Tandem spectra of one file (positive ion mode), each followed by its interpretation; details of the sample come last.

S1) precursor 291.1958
291.196 / 100 (C18H27O3+ (precursor)), 273.186 / 44 (C18H25O2+ loss of H2O), 123.081 / 34 (C8H11O+), 81.071 / 29 (C6H9+), 109.066 / 27 (C7H9O+),
135.081 / 24 (C9H11O+), 95.086 / 24 (C7H11+), 119.086 / 20 (C9H11+), 105.071 / 18 (C8H9+), 79.055 / 18 (C6H7+)
-> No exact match. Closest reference: FA 18:3;O2 ([M+H-H2O]+ 293.2111), shifted by -2.0157 (-H2). That gives C18H27O3+. Treat the relationship as a lead only. It comes off at 18.6 min.

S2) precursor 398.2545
106.051 / 100 (C3H8NO3+), 120.066 / 96 (C4H10NO3+), 74.061 / 67 (C3H8NO+), 380.240 / 58, 60.045 / 53 (C2H6NO+),
102.056 / 45 (C4H8NO2+), 293.213 / 35 (C18H29O3+), 398.253 / 26 (C21H36NO6+ (precursor)), 380.289 / 25, 67.055 / 22 (C5H7+)
-> C21H36NO6+; most likely C21H35NO6 as [M+H]+. No structure assigned. It comes off at 18.7 min.

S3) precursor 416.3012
120.066 / 100 (C4H10NO3+), 74.061 / 69 (C3H8NO+), 102.056 / 51 (C4H8NO2+), 380.280 / 31, 398.291 / 19 (C22H40NO5+ loss of H2O),
56.050 / 17 (C3H6N+), 81.071 / 14 (C6H9+), 95.086 / 13 (C7H11+), 67.055 / 11 (C5H7+), 381.284 / 10
-> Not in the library, but it fragments like 3-hydroxyhexadecanoyl homoserine (CCCCCCCCCCCCCC(O)CC(=O)NC(CCO)C(=O)O) offset by +42.0106 = +C2H2O. So [M+H]+ of C22H41NO6. The scaffold is a hypothesis. It comes off at 18.6 min.

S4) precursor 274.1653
120.066 / 100 (C4H10NO3+), 102.056 / 50 (C4H8NO2+), 74.061 / 45 (C3H8NO+), 67.055 / 32 (C5H7+), 109.102 / 29 (C8H13+),
105.070 / 22 (C8H9+), 147.117 / 18 (C11H15+), 133.101 / 17 (C10H13+), 256.155 / 15 (C13H22NO4+ loss of H2O), 119.086 / 15 (C9H11+)
-> C13H24NO5+; most likely C13H23NO5 as [M+H]+. No structure assigned. Likely class: Carboxylic acids and derivatives. It comes off at 18.8 min.

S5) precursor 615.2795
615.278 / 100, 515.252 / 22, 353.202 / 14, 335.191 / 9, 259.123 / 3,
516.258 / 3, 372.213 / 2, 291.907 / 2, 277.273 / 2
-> Unknown. It comes off at 18.7 min.

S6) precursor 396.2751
74.061 / 100 (C3H8NO+), 120.066 / 94 (C4H10NO3+), 102.056 / 60 (C4H8NO2+), 378.265 / 47 (C22H36NO4+ loss of H2O), 396.279 / 46 (C22H38NO5+ (precursor)),
67.055 / 26 (C5H7+), 56.050 / 23 (C3H6N+), 379.269 / 19, 208.134 / 18 (C12H18NO2+), 277.217 / 18 (C18H29O2+)
-> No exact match. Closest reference: FA 18:3 amide of threonine ([M+H]+ 380.2795), shifted by +15.9949 (+O). Likely C22H37NO5, observed as [M+H]+. The formula is firmer than the structure. It comes off at 18.8 min.

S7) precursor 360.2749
120.066 / 100 (C4H10NO3+), 342.264 / 57, 102.056 / 47 (C4H8NO2+), 74.061 / 43 (C3H8NO+), 56.050 / 13 (C3H6N+),
343.268 / 12, 109.102 / 10 (C8H13+), 173.118 / 10 (C9H17O3+), 211.206 / 9, 81.071 / 9 (C6H9+)
-> C19H38NO5+; most likely C19H37NO5 as [M+H]+. No structure assigned. Likely class: Carboxylic acids and derivatives. It comes off at 18.6 min.

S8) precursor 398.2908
120.066 / 100 (C4H10NO3+), 74.061 / 72 (C3H8NO+), 102.056 / 50 (C4H8NO2+), 398.294 / 43 (C22H40NO5+ (precursor)), 106.050 / 38 (C3H8NO3+),
380.284 / 36, 95.086 / 20 (C7H11+), 60.045 / 19 (C2H6NO+), 81.071 / 19 (C6H9+), 380.237 / 19
-> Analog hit: FA 14:1 amide of threonine | [M+H]+ | delta +70.0419 | +C4H6O. Ion C22H40NO5+, neutral C22H39NO5. The scaffold is a hypothesis. It comes off at 18.7 min.

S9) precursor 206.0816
105.070 / 100 (C8H9+), 116.053 / 86, 206.082 / 56 (C11H12NO3+ (precursor)), 122.097 / 49 (C8H12N+ loss of C3O3), 88.022 / 39,
188.071 / 25 (C11H10NO2+ loss of H2O), 81.034 / 24 (C5H5O+), 57.071 / 22, 189.103 / 14, 160.076 / 13 (C10H10NO+ loss of CH2O2)
-> Ion formula C11H12NO3+; adduct and structure open. It comes off at 18.6 min.

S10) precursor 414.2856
120.066 / 100 (C4H10NO3+), 74.061 / 95 (C3H8NO+), 396.276 / 85 (C22H38NO5+ loss of H2O), 102.056 / 57 (C4H8NO2+), 414.285 / 45 (C22H40NO6+ (precursor)),
81.071 / 28 (C6H9+), 397.280 / 27, 67.055 / 21 (C5H7+), 57.071 / 20 (C4H9+), 56.050 / 19 (C3H6N+)
-> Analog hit: FA 16:1 amide of homoserine | [M+H]+ | delta +58.0055 | +C2H2O2. Likely C22H39NO6, observed as [M+H]+. The scaffold is a hypothesis. It comes off at 18.8 min.

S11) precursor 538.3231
101.024 / 100 (C4H5O3+), 241.217 / 57 (C15H29O2+), 85.029 / 55 (C4H5O2+), 263.077 / 44 (C10H15O8+), 119.034 / 40 (C4H7O4+),
127.039 / 36 (C6H7O3+), 145.050 / 22 (C6H9O4+), 97.029 / 16 (C5H5O2+), 69.034 / 15 (C4H5O+), 109.029 / 14 (C6H5O2+)
-> C25H48NO11+; most likely C25H44O11 as [M+NH4]+. No structure assigned. It comes off at 18.6 min.

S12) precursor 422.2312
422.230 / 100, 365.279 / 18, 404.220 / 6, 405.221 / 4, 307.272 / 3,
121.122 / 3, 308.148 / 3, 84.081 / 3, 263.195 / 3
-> Unknown. It comes off at 18.8 min.

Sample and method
Source: Cyrtopodium glutiniferum
Acquired on: Q Exactive Plus
Preparation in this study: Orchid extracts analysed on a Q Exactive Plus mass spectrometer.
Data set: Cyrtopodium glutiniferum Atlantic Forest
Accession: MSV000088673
